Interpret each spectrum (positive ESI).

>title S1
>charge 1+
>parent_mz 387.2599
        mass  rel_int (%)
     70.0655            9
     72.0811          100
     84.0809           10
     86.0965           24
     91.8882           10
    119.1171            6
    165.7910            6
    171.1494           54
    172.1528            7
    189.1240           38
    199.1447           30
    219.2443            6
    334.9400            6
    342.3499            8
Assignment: C18H35N4O5+; most likely C18H34N4O5 as [M+H]+. No structure assigned. Class: Polypeptides. (p = 0.98). It comes off at 1.4 min.
Peaks:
- 70.0655 C4H8N+
- 72.0811 C4H10N+
- 84.0809 C5H10N+
- 86.0965 C5H12N+
- 119.1171 C5H15N2O+
- 171.1494 C9H19N2O+
- 189.1240 C8H17N2O3+
- 199.1447 C10H19N2O2+
Structure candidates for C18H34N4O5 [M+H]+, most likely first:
- CC(NC(=O)C(NC(=O)C(NC(=O)C(N)C(C)C)C(C)C)C(C)C)C(=O)O (in silico) 0.14
- other 0.86

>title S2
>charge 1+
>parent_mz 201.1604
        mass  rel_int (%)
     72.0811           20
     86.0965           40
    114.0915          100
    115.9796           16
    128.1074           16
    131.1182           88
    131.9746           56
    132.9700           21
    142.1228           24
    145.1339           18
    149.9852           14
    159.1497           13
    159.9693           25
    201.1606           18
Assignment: C10H21N2O2+; most likely C10H20N2O2 as [M+H]+. No structure assigned. (p = 0.96). It comes off at 1.4 min.
Peaks:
- 72.0811 C4H10N+
- 86.0965 C5H12N+
- 114.0915 C6H12NO+ (C4H9NO lost)
- 128.1074 C7H14NO+ (C3H7NO lost)
- 131.1182 C6H15N2O+ (C4H6O lost)
- 142.1228 C8H16NO+ (C2H5NO lost)
- 145.1339 C7H17N2O+ (C3H4O lost)
- 159.1497 C8H19N2O+ (C2H2O lost)
- 201.1606 C10H21N2O2+ (precursor)

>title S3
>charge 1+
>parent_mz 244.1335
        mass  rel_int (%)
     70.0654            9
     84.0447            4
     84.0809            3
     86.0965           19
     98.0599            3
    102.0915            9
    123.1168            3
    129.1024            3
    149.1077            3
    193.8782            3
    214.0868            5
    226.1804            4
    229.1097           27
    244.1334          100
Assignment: Ion formula C15H18NO2+; adduct and structure open. (p = 0.97). It comes off at 1.5 min.
Peaks:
- 70.0654 C4H8N+
- 84.0447 C4H6NO+
- 84.0809 C5H10N+
- 86.0965 C5H12N+
- 98.0599 C5H8NO+
- 102.0915 C5H12NO+
- 123.1168 C9H15+
- 214.0868 C13H12NO2+ (C2H6 lost)
- 229.1097 C14H15NO2+•
- 244.1334 C15H18NO2+ (precursor)

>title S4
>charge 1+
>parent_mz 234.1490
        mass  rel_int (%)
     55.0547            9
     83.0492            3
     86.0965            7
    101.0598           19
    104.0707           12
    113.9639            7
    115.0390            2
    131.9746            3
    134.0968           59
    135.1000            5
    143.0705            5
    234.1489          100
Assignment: Ion formula C14H20NO2+; adduct and structure open. (p = 1.00). It comes off at 1.8 min.
Peaks:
- 55.0547 C4H7+
- 83.0492 C5H7O+
- 86.0965 C5H12N+
- 101.0598 C5H9O2+
- 104.0707 C4H10NO2+
- 134.0968 C9H12N+
- 234.1489 C14H20NO2+ (precursor)
Structure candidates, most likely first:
- O=C(O)CCCC[n+]1ccc2c(c1)CCCC2 as [M]+ (in silico) 0.08
- 4-(3,4-dihydro-1H-isoquinolin-2-yl)pentanoic acid, CC(CCC(=O)O)N1CCc2ccccc2C1 as [M+H]+ 0.03
- O=C(O)CCCC[n+]1cccc2c1CCCC2 as [M]+ (in silico) 0.03
- other 0.86

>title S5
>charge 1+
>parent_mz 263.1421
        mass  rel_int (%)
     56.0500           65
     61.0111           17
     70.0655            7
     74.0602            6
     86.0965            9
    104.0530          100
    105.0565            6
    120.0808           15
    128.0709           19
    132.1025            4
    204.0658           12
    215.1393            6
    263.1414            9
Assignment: C11H23N2O3S+; most likely C11H22N2O3S as [M+H]+. No structure assigned. Class: Carboxylic acids and derivatives. (p = 0.96). It comes off at 1.8 min.
Peaks:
- 56.0500 C3H6N+
- 61.0111 C2H5S+
- 70.0655 C4H8N+
- 74.0602 C3H8NO+
- 86.0965 C5H12N+
- 104.0530 C4H10NS+
- 120.0808 C8H10N+
- 128.0709 C6H10NO2+
- 132.1025 C6H14NO2+
- 215.1393 C10H19N2O3+ (CH4S lost)
- 263.1414 C11H23N2O3S+ (precursor)
Structure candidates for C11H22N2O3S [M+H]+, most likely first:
- methionylisoleucine, CCC(C)C(NC(=O)C(N)CCSC)C(=O)O 0.30
- Met-Leu, CSCCC(N)C(=O)NC(CC(C)C)C(=O)O 0.17
- other 0.53

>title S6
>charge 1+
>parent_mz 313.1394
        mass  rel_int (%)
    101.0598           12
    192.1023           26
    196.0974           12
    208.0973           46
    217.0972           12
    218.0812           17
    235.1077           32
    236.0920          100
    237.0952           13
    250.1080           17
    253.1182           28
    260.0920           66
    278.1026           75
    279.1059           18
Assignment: C14H21N2O6+; most likely C14H20N2O6 as [M+H]+. No structure assigned. (p = 0.82). It comes off at 1.9 min.
Peaks:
- 101.0598 C5H9O2+
- 192.1023 C11H14NO2+
- 196.0974 C10H14NO3+
- 208.0973 C11H14NO3+
- 217.0972 C12H13N2O2+ (C2H8O4 lost)
- 218.0812 C12H12NO3+ (C2H9NO3 lost)
- 235.1077 C12H15N2O3+ (C2H6O3 lost)
- 236.0920 C12H14NO4+ (C2H7NO2 lost)
- 250.1080 C13H16NO4+ (CH5NO2 lost)
- 253.1182 C12H17N2O4+ (C2H4O2 lost)
- 260.0920 C14H14NO4+ (2 H2O + NH3 lost)
- 278.1026 C14H16NO5+ (H2O + NH3 lost)

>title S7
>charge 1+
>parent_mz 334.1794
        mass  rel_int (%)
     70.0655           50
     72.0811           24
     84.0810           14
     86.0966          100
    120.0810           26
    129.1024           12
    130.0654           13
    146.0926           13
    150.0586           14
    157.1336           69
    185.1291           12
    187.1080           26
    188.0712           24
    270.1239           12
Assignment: C14H28N3O4S+; most likely C14H27N3O4S as [M+H]+. No structure assigned. (p = 0.96). It comes off at 2.0 min.
Peaks:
- 70.0655 C4H8N+
- 72.0811 C4H10N+
- 84.0810 C5H10N+
- 86.0966 C5H12N+
- 120.0810 C8H10N+
- 129.1024 C6H13N2O+
- 130.0654 C9H8N+
- 146.0926 C5H12N3O2+
- 150.0586 C5H12NO2S+
- 157.1336 C8H17N2O+
- 185.1291 C9H17N2O2+
- 187.1080 C8H15N2O3+
Structure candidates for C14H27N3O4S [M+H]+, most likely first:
- Ala-Ile-Met, CCC(C)C(NC(=O)C(C)N)C(=O)NC(CCSC)C(=O)O 0.30
- Ala-Leu-Met, CSCCC(NC(=O)C(CC(C)C)NC(=O)C(C)N)C(=O)O 0.08
- other 0.62

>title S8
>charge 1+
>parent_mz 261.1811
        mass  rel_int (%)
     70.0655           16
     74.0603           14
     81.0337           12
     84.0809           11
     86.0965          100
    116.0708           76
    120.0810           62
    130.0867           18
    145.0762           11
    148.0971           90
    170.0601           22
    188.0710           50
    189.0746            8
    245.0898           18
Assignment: C12H25N2O4+; most likely C12H24N2O4 as [M+H]+. No structure assigned. Class: Carboxylic acids and derivatives. (p = 0.97). It comes off at 2.1 min.
Peaks:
- 70.0655 C4H8N+
- 74.0603 C3H8NO+
- 81.0337 C5H5O+
- 84.0809 C5H10N+
- 86.0965 C5H12N+
- 116.0708 C5H10NO2+
- 120.0810 C8H10N+
- 130.0867 C6H12NO2+
- 145.0762 C9H9N2+
- 148.0971 C6H14NO3+
Structure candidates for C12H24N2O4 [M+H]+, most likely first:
- CCC(C)C(N)C(=O)NC(C(=O)O)C(O)C(C)C (in silico) 0.11
- other 0.89

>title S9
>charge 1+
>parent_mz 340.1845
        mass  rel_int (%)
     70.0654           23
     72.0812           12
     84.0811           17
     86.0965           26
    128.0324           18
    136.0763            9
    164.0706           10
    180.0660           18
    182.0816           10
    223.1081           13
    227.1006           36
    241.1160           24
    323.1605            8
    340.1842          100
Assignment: C14H27N3NaO5+; most likely C14H27N3O5 as [M+Na]+. No structure assigned. (p = 0.93). It comes off at 2.1 min.
Peaks:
- 70.0654 C4H8N+
- 72.0812 C4H10N+
- 84.0811 C5H10N+
- 86.0965 C5H12N+
- 128.0324 C3H7NNaO3+
- 136.0763 C8H10NO+
- 164.0706 C9H10NO2+
- 180.0660 C9H10NO3+
- 182.0816 C9H12NO3+
- 223.1081 C11H15N2O3+
- 227.1006 C8H16N2NaO4+
- 241.1160 C9H18N2NaO4+ (C5H9NO lost)
- 340.1842 C14H27N3NaO5+ (precursor)

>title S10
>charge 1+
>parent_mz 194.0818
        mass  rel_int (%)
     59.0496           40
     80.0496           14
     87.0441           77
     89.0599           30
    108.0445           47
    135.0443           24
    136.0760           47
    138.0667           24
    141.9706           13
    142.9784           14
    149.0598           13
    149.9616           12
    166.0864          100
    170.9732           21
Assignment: Ion formula C10H12NO3+; adduct and structure open. (p = 0.91). It comes off at 2.2 min.
Peaks:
- 59.0496 C3H7O+
- 80.0496 C5H6N+
- 87.0441 C4H7O2+
- 89.0599 C4H9O2+
- 108.0445 C6H6NO+ (C4H6O2 lost)
- 135.0443 C8H7O2+ (C2H5NO lost)
- 136.0760 C8H10NO+ (C2H2O2 lost)
- 149.0598 C9H9O2+ (CH3NO lost)
- 166.0864 C9H12NO2+ (CO lost)

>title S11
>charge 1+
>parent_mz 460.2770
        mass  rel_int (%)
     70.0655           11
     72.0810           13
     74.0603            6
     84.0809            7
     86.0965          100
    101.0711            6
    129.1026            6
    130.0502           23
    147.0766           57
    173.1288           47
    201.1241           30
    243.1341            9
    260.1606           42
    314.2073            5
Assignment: C20H38N5O7+; most likely C20H37N5O7 as [M+H]+. No structure assigned. (p = 0.96). It comes off at 2.2 min.
Peaks:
- 70.0655 C4H8N+
- 72.0810 C4H10N+
- 74.0603 C3H8NO+
- 84.0809 C5H10N+
- 86.0965 C5H12N+
- 101.0711 C4H9N2O+
- 129.1026 C6H13N2O+
- 130.0502 C5H8NO3+
- 147.0766 C5H11N2O3+
- 173.1288 C8H17N2O2+
- 201.1241 C9H17N2O3+
- 243.1341 C11H19N2O4+
- 260.1606 C11H22N3O4+
- 314.2073 C15H28N3O4+

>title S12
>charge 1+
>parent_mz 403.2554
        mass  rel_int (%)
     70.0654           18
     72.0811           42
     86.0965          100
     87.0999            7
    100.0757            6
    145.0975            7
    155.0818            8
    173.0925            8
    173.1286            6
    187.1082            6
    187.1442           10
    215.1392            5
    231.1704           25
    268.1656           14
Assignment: C18H35N4O6+; most likely C18H34N4O6 as [M+H]+. No structure assigned. (p = 0.96). It comes off at 2.3 min.
Peaks:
- 70.0654 C4H8N+
- 72.0811 C4H10N+
- 86.0965 C5H12N+
- 100.0757 C5H10NO+
- 145.0975 C6H13N2O2+
- 155.0818 C7H11N2O2+
- 173.0925 C7H13N2O3+
- 173.1286 C8H17N2O2+
- 187.1082 C8H15N2O3+
- 187.1442 C9H19N2O2+
- 215.1392 C10H19N2O3+
- 231.1704 C11H23N2O3+
- 268.1656 C13H22N3O3+

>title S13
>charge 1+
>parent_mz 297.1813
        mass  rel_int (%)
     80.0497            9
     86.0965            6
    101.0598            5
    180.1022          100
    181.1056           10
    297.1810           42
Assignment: Best ion formula, uncertain: C15H25N2O4+. This ion alone may not settle the call. (p = 0.75). It comes off at 2.3 min.
Peaks:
- 80.0497 C5H6N+
- 86.0965 C5H12N+
- 101.0598 C5H9O2+
- 180.1022 C10H14NO2+
- 297.1810 C15H25N2O4+ (precursor)

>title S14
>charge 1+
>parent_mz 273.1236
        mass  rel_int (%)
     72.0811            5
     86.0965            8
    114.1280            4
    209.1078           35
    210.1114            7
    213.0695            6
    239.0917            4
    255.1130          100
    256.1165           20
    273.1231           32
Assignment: C15H17N2O3+; most likely C15H16N2O3 as [M+H]+. No structure assigned. Class: Carboxylic acids and derivatives. (p = 0.77). It comes off at 2.4 min.
Peaks:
- 72.0811 C4H10N+
- 86.0965 C5H12N+
- 209.1078 C14H13N2+ (CH2O2 + H2O lost)
- 255.1130 C15H15N2O2+ (H2O lost)
- 273.1231 C15H17N2O3+ (precursor)

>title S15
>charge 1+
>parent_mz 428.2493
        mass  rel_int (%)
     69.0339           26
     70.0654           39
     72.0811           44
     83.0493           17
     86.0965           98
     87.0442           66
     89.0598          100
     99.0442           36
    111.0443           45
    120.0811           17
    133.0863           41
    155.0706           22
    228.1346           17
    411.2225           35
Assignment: Ion formula C18H38NO10+; adduct and structure open. (p = 0.94). It comes off at 2.4 min.
Peaks:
- 69.0339 C4H5O+
- 83.0493 C5H7O+
- 87.0442 C4H7O2+
- 89.0598 C4H9O2+
- 99.0442 C5H7O2+
- 111.0443 C6H7O2+
- 133.0863 C6H13O3+
- 155.0706 C8H11O3+
- 411.2225 C18H35O10+ (NH3 lost)

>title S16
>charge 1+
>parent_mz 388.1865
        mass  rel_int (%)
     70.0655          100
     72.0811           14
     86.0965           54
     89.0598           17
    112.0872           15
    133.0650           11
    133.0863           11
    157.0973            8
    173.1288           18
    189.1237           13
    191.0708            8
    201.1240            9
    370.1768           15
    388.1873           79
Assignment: C20H26N3O5+ fits the precursor and fragments; [M+H]+ of C20H25N3O5. Structure not assigned. It comes off at 2.4 min.
Peaks:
- 70.0655 C4H8N+
- 72.0811 C4H10N+
- 86.0965 C5H12N+
- 112.0872 C5H10N3+
- 133.0650 C9H9O+
- 157.0973 C7H13N2O2+
- 173.1288 C8H17N2O2+
- 189.1237 C8H17N2O3+
- 191.0708 C11H11O3+
- 201.1240 C9H17N2O3+
- 370.1768 C20H24N3O4+ (H2O lost)
- 388.1873 C20H26N3O5+ (precursor)

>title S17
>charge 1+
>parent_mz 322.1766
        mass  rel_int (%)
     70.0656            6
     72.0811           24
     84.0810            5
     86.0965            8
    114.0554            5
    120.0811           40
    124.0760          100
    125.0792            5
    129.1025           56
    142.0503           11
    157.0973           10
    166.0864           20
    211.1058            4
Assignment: C16H24N3O4+; most likely C16H23N3O4 as [M+H]+. No structure assigned. (p = 0.99). It comes off at 2.5 min.
Peaks:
- 70.0656 C4H8N+
- 72.0811 C4H10N+
- 84.0810 C5H10N+
- 86.0965 C5H12N+
- 114.0554 C5H8NO2+
- 120.0811 C8H10N+
- 124.0760 C7H10NO+
- 129.1025 C6H13N2O+
- 142.0503 C6H8NO3+
- 157.0973 C7H13N2O2+
- 166.0864 C9H12NO2+

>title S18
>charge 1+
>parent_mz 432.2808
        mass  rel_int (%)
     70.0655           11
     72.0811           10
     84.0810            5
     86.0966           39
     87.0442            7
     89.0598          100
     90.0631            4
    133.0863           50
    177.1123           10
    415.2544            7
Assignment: Ion formula C18H42NO10+; adduct and structure open. (p = 1.00). It comes off at 2.5 min.
Peaks:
- 87.0442 C4H7O2+
- 89.0598 C4H9O2+
- 133.0863 C6H13O3+
- 177.1123 C8H17O4+
- 415.2544 C18H39O10+ (NH3 lost)

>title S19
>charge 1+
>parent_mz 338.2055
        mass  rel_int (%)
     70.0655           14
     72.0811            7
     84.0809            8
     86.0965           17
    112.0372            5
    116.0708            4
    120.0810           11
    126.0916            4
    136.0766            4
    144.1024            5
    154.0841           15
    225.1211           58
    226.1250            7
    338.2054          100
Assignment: C15H29N3NaO4+; most likely C15H29N3O4 as [M+Na]+. No structure assigned. (p = 0.95). It comes off at 2.5 min.
Peaks:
- 70.0655 C4H8N+
- 72.0811 C4H10N+
- 84.0809 C5H10N+
- 86.0965 C5H12N+
- 112.0372 C3H7NNaO2+
- 116.0708 C5H10NO2+
- 120.0810 C8H10N+
- 126.0916 C7H12NO+
- 136.0766 C8H10NO+
- 144.1024 C7H14NO2+
- 154.0841 C6H13NNaO2+
- 225.1211 C9H18N2NaO3+
- 338.2054 C15H29N3NaO4+ (precursor)

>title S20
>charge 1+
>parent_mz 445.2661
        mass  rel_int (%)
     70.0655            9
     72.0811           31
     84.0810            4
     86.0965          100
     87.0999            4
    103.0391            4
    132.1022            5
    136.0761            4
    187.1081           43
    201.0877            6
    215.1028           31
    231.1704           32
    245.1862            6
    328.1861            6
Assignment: C20H37N4O7+; most likely C20H36N4O7 as [M+H]+. No structure assigned. Class: Polypeptides. (p = 0.98). It comes off at 2.6 min.
Peaks:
- 70.0655 C4H8N+
- 72.0811 C4H10N+
- 84.0810 C5H10N+
- 86.0965 C5H12N+
- 103.0391 C4H7O3+
- 132.1022 C6H14NO2+
- 136.0761 C8H10NO+
- 187.1081 C8H15N2O3+
- 201.0877 C8H13N2O4+
- 215.1028 C9H15N2O4+
- 231.1704 C11H23N2O3+
- 245.1862 C12H25N2O3+
- 328.1861 C15H26N3O5+
Structure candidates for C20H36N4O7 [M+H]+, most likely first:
- CC(C)CC(NC(=O)C(NC(=O)C(N)CC(=O)O)C(C)C)C(=O)NC(C(=O)O)C(C)C (in silico) 0.16
- CCC(C)C(NC(=O)C(NC(=O)C(N)CC(=O)O)C(C)C)C(=O)NC(C(=O)O)C(C)C (in silico) 0.03
- other 0.81

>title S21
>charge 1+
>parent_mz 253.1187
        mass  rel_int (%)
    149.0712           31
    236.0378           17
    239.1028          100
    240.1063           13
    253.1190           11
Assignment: C12H17N2O4+; most likely C12H16N2O4 as [M+H]+. No structure assigned. (p = 0.92). It comes off at 2.6 min.
Peaks:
- 149.0712 C8H9N2O+
- 239.1028 C11H15N2O4+ (CH2 lost)
- 253.1190 C12H17N2O4+ (precursor)

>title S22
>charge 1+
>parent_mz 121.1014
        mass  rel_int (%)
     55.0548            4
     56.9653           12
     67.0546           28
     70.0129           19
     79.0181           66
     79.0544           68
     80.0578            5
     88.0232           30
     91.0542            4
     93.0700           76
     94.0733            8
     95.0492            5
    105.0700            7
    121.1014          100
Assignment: Ion formula C9H13+; adduct and structure open. (p = 0.93). It comes off at 2.6 min.
Peaks:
- 55.0548 C4H7+ (C5H6 lost)
- 67.0546 C5H7+ (C4H6 lost)
- 79.0544 C6H7+ (C3H6 lost)
- 91.0542 C7H7+ (C2H6 lost)
- 93.0700 C7H9+ (C2H4 lost)
- 105.0700 C8H9+ (CH4 lost)
- 121.1014 C9H13+ (precursor)

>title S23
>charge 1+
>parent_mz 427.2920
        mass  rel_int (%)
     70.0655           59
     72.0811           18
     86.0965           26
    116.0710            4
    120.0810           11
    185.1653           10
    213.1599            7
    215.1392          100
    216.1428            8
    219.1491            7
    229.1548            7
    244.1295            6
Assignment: C21H39N4O5+; most likely C21H38N4O5 as [M+H]+. No structure assigned. Class: Polypeptides. (p = 0.96). It comes off at 2.6 min.
Peaks:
- 70.0655 C4H8N+
- 72.0811 C4H10N+
- 86.0965 C5H12N+
- 116.0710 C5H10NO2+
- 120.0810 C8H10N+
- 185.1653 C10H21N2O+
- 213.1599 C11H21N2O2+
- 215.1392 C10H19N2O3+
- 219.1491 C13H19N2O+
- 229.1548 C11H21N2O3+
- 244.1295 C10H18N3O4+
Structure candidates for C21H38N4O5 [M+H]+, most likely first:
- CC(C)CC(NC(=O)C(N)C(C)C)C(=O)N1CCCC1C(=O)NC(C(=O)O)C(C)C 0.15
- CCC(C)C(NC(=O)C(N)C(C)C)C(=O)N1CCCC1C(=O)NC(C(=O)O)C(C)C (in silico) 0.07
- other 0.78

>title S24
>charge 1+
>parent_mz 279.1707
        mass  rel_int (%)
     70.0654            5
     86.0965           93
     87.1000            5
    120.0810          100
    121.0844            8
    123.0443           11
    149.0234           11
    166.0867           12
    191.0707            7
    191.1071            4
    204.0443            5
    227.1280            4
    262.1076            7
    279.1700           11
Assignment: Tentative: H-Leu-Phe-OH (C15H22N2O3, [M+H]+), CC(C)CC(N)C(=O)NC(Cc1ccccc1)C(=O)O, or a close isomer. The spectrum does not separate it from H-Phe-Leu-OH (CC(C)CC(NC(=O)C(N)Cc1ccccc1)C(=O)O). It comes off at 2.6 min.
Peaks:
- 70.0654 C4H8N+
- 86.0965 C5H12N+
- 120.0810 C8H10N+
- 149.0234 C8H5O3+
- 166.0867 C9H12NO2+
- 279.1700 C15H23N2O3+ (precursor)

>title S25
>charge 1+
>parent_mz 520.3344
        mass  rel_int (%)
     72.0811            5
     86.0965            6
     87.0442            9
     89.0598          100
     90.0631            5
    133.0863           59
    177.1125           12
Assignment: Ion formula C22H50NO12+; adduct and structure open. Class: Organooxygen compounds. (p = 0.98). It comes off at 2.7 min.
Peaks:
- 87.0442 C4H7O2+
- 89.0598 C4H9O2+
- 133.0863 C6H13O3+
- 177.1125 C8H17O4+

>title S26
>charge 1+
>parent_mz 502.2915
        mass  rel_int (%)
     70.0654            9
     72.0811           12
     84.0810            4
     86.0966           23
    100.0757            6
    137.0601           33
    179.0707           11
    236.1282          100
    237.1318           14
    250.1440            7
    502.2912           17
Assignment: Ion formula C27H40N3O6+; adduct and structure open. Class: Phenols. (p = 1.00). It comes off at 2.7 min.
Peaks:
- 70.0654 C4H8N+
- 72.0811 C4H10N+
- 84.0810 C5H10N+
- 86.0966 C5H12N+
- 100.0757 C5H10NO+
- 137.0601 C8H9O2+
- 179.0707 C10H11O3+
- 236.1282 C13H18NO3+
- 250.1440 C14H20NO3+
- 502.2912 C27H40N3O6+ (precursor)

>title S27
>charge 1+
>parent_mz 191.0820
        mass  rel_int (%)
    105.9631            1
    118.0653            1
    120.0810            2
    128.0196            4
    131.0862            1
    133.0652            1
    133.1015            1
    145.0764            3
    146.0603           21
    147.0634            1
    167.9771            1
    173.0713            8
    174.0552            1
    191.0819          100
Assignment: Best ion formula, uncertain: C10H11N2O2+. Possibly formed in the source. (p = 0.52). It comes off at 2.8 min.
Peaks:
- 118.0653 C8H8N+ (C2H3NO2 lost)
- 120.0810 C8H10N+ (C2HNO2 lost)
- 133.0652 C9H9O+ (CH2N2O lost)
- 145.0764 C9H9N2+ (CH2O2 lost)
- 146.0603 C9H8NO+ (CH3NO lost)
- 173.0713 C10H9N2O+ (H2O lost)
- 174.0552 C10H8NO2+ (NH3 lost)
- 191.0819 C10H11N2O2+ (precursor)

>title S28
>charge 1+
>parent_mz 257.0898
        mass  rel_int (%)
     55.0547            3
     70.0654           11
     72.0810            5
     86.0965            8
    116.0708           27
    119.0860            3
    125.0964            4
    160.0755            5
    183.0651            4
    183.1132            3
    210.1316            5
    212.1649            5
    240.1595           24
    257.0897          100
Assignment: Ion formula C12H14N2NaO3+; adduct and structure open. This ion alone may not settle the call. (p = 0.91). It comes off at 2.8 min.
Peaks:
- 55.0547 C4H7+
- 70.0654 C4H8N+
- 72.0810 C4H10N+
- 116.0708 C5H10NO2+
- 119.0860 C9H11+
- 125.0964 C8H13O+
- 160.0755 C10H10NO+ (C2H4NNaO2 lost)
- 183.0651 C10H10NNaO+•
- 257.0897 C12H14N2NaO3+ (precursor)

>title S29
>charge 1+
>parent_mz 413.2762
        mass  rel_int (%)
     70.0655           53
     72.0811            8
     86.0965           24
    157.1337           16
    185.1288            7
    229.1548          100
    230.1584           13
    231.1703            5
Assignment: C20H37N4O5+; most likely C20H36N4O5 as [M+H]+. No structure assigned. (p = 0.99). It comes off at 2.8 min.
Peaks:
- 70.0655 C4H8N+
- 72.0811 C4H10N+
- 86.0965 C5H12N+
- 157.1337 C8H17N2O+
- 185.1288 C9H17N2O2+
- 229.1548 C11H21N2O3+
- 231.1703 C11H23N2O3+

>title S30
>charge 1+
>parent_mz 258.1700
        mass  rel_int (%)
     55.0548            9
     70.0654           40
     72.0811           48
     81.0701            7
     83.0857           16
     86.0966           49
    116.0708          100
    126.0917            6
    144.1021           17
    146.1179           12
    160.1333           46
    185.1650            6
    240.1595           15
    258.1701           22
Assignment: Ion formula C13H24NO4+; adduct and structure open. (p = 0.99). It comes off at 2.9 min.
Peaks:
- 55.0548 C4H7+
- 70.0654 C4H8N+
- 72.0811 C4H10N+
- 81.0701 C6H9+
- 83.0857 C6H11+
- 86.0966 C5H12N+
- 116.0708 C5H10NO2+
- 126.0917 C7H12NO+
- 144.1021 C7H14NO2+
- 146.1179 C7H16NO2+
- 160.1333 C8H18NO2+ (C5H6O2 lost)
- 240.1595 C13H22NO3+ (H2O lost)
- 258.1701 C13H24NO4+ (precursor)

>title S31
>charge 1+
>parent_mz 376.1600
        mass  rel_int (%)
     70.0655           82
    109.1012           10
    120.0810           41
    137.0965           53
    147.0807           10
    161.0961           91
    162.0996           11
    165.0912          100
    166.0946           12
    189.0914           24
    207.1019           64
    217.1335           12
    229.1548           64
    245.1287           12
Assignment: Ion formula C16H26NO9+; adduct and structure open. (p = 0.93). It comes off at 3.0 min.
Peaks:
- 109.1012 C8H13+
- 137.0965 C9H13O+
- 147.0807 C10H11O+
- 161.0961 C11H13O+
- 165.0912 C10H13O2+
- 189.0914 C12H13O2+
- 207.1019 C12H15O3+

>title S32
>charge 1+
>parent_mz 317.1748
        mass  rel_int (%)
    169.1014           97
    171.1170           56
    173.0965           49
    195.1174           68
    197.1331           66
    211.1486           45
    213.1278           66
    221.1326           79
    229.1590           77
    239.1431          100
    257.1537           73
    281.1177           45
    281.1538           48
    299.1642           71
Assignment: Precursor ion composition C19H25O4+; no structure assigned. It comes off at 3.0 min.
Peaks:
- 169.1014 C13H13+
- 171.1170 C13H15+
- 173.0965 C12H13O+
- 195.1174 C15H15+
- 197.1331 C15H17+
- 211.1486 C16H19+
- 213.1278 C15H17O+
- 221.1326 C17H17+ (C2H8O4 lost)
- 229.1590 C16H21O+ (C3H4O3 lost)
- 239.1431 C17H19O+ (C2H6O3 lost)
- 257.1537 C17H21O2+ (C2H4O2 lost)
- 281.1538 C19H21O2+ (2 H2O lost)
- 299.1642 C19H23O3+ (H2O lost)

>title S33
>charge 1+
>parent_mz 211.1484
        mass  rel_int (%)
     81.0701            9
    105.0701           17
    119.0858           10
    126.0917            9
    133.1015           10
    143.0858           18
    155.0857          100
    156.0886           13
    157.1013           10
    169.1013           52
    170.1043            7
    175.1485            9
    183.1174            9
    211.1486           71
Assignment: Ion formula C16H19+; adduct and structure open. (p = 0.99). It comes off at 3.1 min.
Peaks:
- 81.0701 C6H9+
- 105.0701 C8H9+
- 119.0858 C9H11+ (C7H8 lost)
- 133.1015 C10H13+ (C6H6 lost)
- 143.0858 C11H11+ (C5H8 lost)
- 155.0857 C12H11+ (C4H8 lost)
- 157.1013 C12H13+ (C4H6 lost)
- 169.1013 C13H13+ (C3H6 lost)
- 183.1174 C14H15+ (C2H4 lost)
- 211.1486 C16H19+ (precursor)
